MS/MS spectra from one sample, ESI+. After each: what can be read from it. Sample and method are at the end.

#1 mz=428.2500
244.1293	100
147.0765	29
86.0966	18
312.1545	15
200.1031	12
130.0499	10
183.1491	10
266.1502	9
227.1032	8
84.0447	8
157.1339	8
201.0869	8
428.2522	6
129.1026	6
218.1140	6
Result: Fragments: 312.1545 C14H22N3O5+, 244.1293 C10H18N3O4+, 200.1031 C8H14N3O3+, 147.0765 C5H11N2O3+, 130.0499 C5H8NO3+, 86.0966 C5H12N+. Likely formula C19H33N5O6 ([M+H]+, ion C19H34N5O6+). Likely class: Polypeptides. Retention 1.2 min.
Possible structures for C19H33N5O6 [M+H]+ (probability): 0.14 CCC(C)C(NC(=O)C(C)N)C(=O)N1CCCC1C(=O)NC(CCC(N)=O)C(=O)O (in silico); 0.09 CC(C)CC(NC(=O)C(C)N)C(=O)N1CCCC1C(=O)NC(CCC(N)=O)C(=O)O (in silico); 0.77 none of these

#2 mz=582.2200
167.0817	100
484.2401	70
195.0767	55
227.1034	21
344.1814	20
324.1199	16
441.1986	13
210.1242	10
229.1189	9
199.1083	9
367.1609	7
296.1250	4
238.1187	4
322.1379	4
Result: Main product ions: 484.2401 C21H34N5O8+, 167.0817 C8H11N2O2+. Likely formula C21H36N5O12P ([M+H]+, ion C21H37N5O12P+). Retention 1.2 min.

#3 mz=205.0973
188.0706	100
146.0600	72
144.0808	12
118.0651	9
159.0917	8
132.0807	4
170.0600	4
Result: Peaks explained: 188.0706 C11H10NO2+, 146.0600 C9H8NO+. Level 2: Tryptophan | C11H12N2O2 | [M+H]+ | NC(Cc1c[nH]c2ccccc12)C(=O)O The isomer O=C(O)CNCc1c[nH]c2ccccc12 fits about as well. Belongs to Indoles and derivatives. Retention 1.2 min.

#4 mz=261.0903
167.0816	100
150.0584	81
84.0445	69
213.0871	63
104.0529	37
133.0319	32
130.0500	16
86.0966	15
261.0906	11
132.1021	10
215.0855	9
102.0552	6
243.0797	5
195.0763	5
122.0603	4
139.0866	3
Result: Fragment formulas: 167.0816 C8H11N2O2+, 150.0584 C5H12NO2S+, 84.0445 C4H6NO+. Level 2: PyroGlu-Met | C10H16N2O4S | [M+H]+ | CSCCC(NC(=O)C1CCC(=O)N1)C(=O)O. (Organic acids and derivatives > Carboxylic acids and derivatives). Retention 1.3 min.

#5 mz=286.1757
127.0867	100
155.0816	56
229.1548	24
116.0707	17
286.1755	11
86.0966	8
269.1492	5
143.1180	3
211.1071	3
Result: Likely formula C13H23N3O4 ([M+H]+, ion C13H24N3O4+). Likely class: Polypeptides. Retention 1.3 min.
Possible structures for C13H23N3O4 [M+H]+ (probability): 0.20 Gly-Pro-Ile, CCC(C)C(NC(=O)C1CCCN1C(=O)CN)C(=O)O; 0.17 Gly-Pro-Leu, CC(C)CC(NC(=O)C1CCCN1C(=O)CN)C(=O)O; 0.63 none of these

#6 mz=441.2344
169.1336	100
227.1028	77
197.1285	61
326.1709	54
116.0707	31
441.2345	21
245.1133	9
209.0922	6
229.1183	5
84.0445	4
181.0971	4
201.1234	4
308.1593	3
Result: Peaks explained: 227.1028 C10H15N2O4+, 197.1285 C10H17N2O2+, 169.1336 C9H17N2O+. Likely formula C20H32N4O7 ([M+H]+, ion C20H33N4O7+). Likely class: Polypeptides. Retention 1.3 min.
Possible structures for C20H32N4O7 [M+H]+ (probability): 0.22 CC(C)C(NC(=O)C1CCCN1)C(=O)NC(CCC(=O)O)C(=O)N1CCCC1C(=O)O (in silico); 0.78 none of these

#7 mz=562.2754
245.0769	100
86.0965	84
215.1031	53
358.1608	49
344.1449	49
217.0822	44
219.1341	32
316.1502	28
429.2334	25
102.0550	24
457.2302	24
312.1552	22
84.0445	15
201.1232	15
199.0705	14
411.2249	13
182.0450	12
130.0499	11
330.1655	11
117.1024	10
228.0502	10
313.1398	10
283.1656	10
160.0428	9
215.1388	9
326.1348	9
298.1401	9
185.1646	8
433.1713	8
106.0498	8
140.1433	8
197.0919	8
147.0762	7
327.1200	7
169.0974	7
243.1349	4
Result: Main product ions: 358.1608 C15H24N3O7+, 245.0769 C9H13N2O6+, 215.1031 C9H15N2O4+, 86.0965 C5H12N+. Likely formula C23H39N5O11 ([M+H]+, ion C23H40N5O11+). Retention 1.3 min.

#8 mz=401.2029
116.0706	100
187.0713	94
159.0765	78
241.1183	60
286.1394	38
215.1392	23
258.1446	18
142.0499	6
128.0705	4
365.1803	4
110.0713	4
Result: Peaks explained: 187.0713 C7H11N2O4+, 116.0706 C5H10NO2+. Likely formula C17H28N4O7 ([M+H]+, ion C17H29N4O7+). Likely class: Carboxylic acids and derivatives. Retention 1.4 min.

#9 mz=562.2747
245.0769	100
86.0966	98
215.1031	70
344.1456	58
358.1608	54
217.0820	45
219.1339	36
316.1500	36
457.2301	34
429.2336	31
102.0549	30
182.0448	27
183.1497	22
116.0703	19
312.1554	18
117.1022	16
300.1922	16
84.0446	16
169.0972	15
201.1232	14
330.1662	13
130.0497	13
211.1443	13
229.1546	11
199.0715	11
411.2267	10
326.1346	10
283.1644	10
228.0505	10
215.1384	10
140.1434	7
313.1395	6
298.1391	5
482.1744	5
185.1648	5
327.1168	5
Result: Peaks explained: 358.1608 C15H24N3O7+, 344.1456 C14H22N3O7+, 245.0769 C9H13N2O6+, 217.0820 C8H13N2O5+, 215.1031 C9H15N2O4+, 86.0966 C5H12N+. Likely formula C23H39N5O11 ([M+H]+, ion C23H40N5O11+). Retention 1.4 min.

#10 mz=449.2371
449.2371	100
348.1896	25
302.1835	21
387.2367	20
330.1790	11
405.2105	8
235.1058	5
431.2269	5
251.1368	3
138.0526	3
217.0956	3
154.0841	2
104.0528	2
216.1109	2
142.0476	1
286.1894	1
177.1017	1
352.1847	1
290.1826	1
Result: Peaks explained: 387.2367 C19H32N4NaO3+, 348.1896 C16H27N3NaO4+, 330.1790 C16H25N3NaO3+, 302.1835 C15H25N3NaO2+. Likely formula C20H34N4O6 ([M+Na]+, ion C20H34N4NaO6+). Likely class: Polypeptides. Retention 1.4 min.

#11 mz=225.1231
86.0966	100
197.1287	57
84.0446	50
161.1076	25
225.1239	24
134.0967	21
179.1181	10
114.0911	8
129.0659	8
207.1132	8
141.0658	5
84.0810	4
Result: Fragments: 197.1287 C10H17N2O2+, 86.0966 C5H12N+. Likely formula C11H16N2O3 ([M+H]+, ion C11H17N2O3+). Likely class: Carboxylic acids and derivatives. Retention 1.4 min.

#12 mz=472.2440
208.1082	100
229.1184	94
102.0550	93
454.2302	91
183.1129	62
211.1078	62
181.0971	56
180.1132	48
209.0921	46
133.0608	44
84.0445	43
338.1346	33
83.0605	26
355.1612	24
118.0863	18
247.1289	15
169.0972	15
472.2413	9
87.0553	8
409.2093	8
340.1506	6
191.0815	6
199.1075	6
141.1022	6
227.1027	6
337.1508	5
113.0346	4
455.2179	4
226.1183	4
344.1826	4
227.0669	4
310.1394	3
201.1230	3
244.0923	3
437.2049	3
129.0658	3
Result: Peaks explained: 229.1184 C10H17N2O4+, 208.1082 C10H14N3O2+, 102.0550 C4H8NO2+. Formula only (level 4): C25H33N3O6, [M+H]+. Retention 1.4 min.

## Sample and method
Listed for the study as a whole: Pseudomonas, Bacillus
MS platform: Q Exactive
Strain: 1606
Medium: LB
Time: 96 hours
Dataset: Pseud Bac timecourse
Repository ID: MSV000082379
